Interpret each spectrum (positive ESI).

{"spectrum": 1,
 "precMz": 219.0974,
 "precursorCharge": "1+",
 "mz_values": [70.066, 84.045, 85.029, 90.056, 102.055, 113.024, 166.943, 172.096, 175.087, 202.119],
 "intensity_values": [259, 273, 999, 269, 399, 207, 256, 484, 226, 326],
 "annotation": ["C4H8N+", "C4H6NO+", "C4H5O2+", "C3H8NO2+", "C4H8NO2+", "C5H5O3+", "", "", "", ""]}
ID: C8H15N2O5+; most likely C8H14N2O5 as [M+H]+. No structure assigned. (p = 0.91). It comes off at 0.3 min.

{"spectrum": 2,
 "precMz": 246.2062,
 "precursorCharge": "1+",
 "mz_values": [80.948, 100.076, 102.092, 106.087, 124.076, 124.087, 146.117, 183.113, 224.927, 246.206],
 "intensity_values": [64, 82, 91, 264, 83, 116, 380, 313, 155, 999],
 "annotation": ["", "C5H10NO+", "C5H12NO+", "C4H12NO2+", "C7H10NO+", "", "C7H16NO2+", "", "", "C13H28NO3+ (precursor)"]}
ID: Composition C13H28NO3+; not identified further. (p = 0.99). It comes off at 0.4 min.

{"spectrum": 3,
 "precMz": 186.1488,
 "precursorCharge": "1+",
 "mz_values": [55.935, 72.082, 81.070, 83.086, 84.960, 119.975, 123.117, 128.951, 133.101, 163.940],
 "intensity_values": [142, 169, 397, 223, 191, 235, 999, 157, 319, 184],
 "annotation": ["", "", "C6H9+", "C6H11+", "", "", "C9H15+ (loss of CH5NO2)", "", "C10H13+ (loss of 2 H2O + NH3)", ""]}
ID: C10H20NO2+; most likely C10H16O2 as [M+NH4]+. No structure assigned. (p = 0.97). It comes off at 2.8 min.
Structure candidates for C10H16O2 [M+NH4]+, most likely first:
3,6-dimethyl-octahydro-1-benzofuran-2-one, CC1CCC2C(C1)OC(=O)C2C: 0.11
CC1COC(=O)C2C(C)CCC12: 0.07
Iridodial, CC(C=O)C1CCC(C)C1C=O: 0.06
other: 0.76

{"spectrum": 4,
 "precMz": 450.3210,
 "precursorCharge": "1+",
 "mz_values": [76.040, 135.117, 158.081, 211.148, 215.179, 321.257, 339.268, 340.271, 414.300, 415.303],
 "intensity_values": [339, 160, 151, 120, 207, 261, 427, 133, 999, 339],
 "annotation": ["C2H6NO2+", "C10H15+", "C7H12NO3+", "C16H19+", "C16H23+", "C24H33+", "C24H35O+", "", "C26H40NO3+ (loss of 2 H2O)", ""]}
ID: [M+H]+ of C26H43NO5: Glycoursodeoxycholic acid, CC(CCC(=O)NCC(=O)O)C1CCC2C3C(O)CC4CC(O)CCC4(C)C3CCC12C, or an isomer much like it. Likely class: Steroids and steroid derivatives. (p = 0.99). It comes off at 4.4 min.
Structure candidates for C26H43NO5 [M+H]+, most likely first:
Glycoursodeoxycholic acid, CC(CCC(=O)NCC(=O)O)C1CCC2C3C(O)CC4CC(O)CCC4(C)C3CCC12C: 0.36
glycodeoxycholic acid, CC(CCC(=O)NCC(=O)O)C1CCC2C3CCC4CC(O)CCC4(C)C3CC(O)C12C: 0.10
Glycohyodeoxycholic acid, CC(CCC(=O)NCC(=O)O)C1CCC2C3CC(O)C4CC(O)CCC4(C)C3CCC12C: 0.05
other: 0.49

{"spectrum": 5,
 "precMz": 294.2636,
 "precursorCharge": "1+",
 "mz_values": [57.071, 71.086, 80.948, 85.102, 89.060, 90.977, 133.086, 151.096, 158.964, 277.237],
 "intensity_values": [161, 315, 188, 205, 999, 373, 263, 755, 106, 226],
 "annotation": ["C4H9+", "C5H11+", "", "C6H13+", "", "", "", "C6H15O4+", "", "C15H33O4+ (loss of NH3)"]}
ID: C15H36NO4+; most likely C15H32O4 as [M+NH4]+. No structure assigned. Likely class: Organooxygen compounds. (p = 0.99). It comes off at 5.0 min.
Structure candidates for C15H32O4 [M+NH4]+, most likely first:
2-[2-(2-nonoxyethoxy)ethoxy]ethanol, CCCCCCCCCOCCOCCOCCO: 0.49
2-[2-[2-(7-methyloctoxy)ethoxy]ethoxy]ethanol, CC(C)CCCCCCOCCOCCOCCO: 0.04
2-[2-[2-(6-methyloctoxy)ethoxy]ethoxy]ethanol, CCC(C)CCCCCOCCOCCOCCO: 0.04
other: 0.43

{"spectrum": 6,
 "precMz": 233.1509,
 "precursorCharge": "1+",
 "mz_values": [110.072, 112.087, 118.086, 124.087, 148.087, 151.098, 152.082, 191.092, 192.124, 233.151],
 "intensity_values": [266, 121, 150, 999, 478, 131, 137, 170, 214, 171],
 "annotation": ["C5H8N3+", "C5H10N3+", "", "C6H10N3+", "C8H10N3+ (loss of C3H7N3)", "C7H11N4+ (loss of C4H6N2)", "", "", "C9H14N5+ (loss of C2H3N)", "C11H17N6+ (precursor)"]}
ID: Composition C11H17N6+; not identified further. This ion alone may not settle the call. (p = 0.92). It comes off at 8.3 min.

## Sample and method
Organism: Homo sapiens
Acquired on: Q Exactive
Material: blood plasma
Study: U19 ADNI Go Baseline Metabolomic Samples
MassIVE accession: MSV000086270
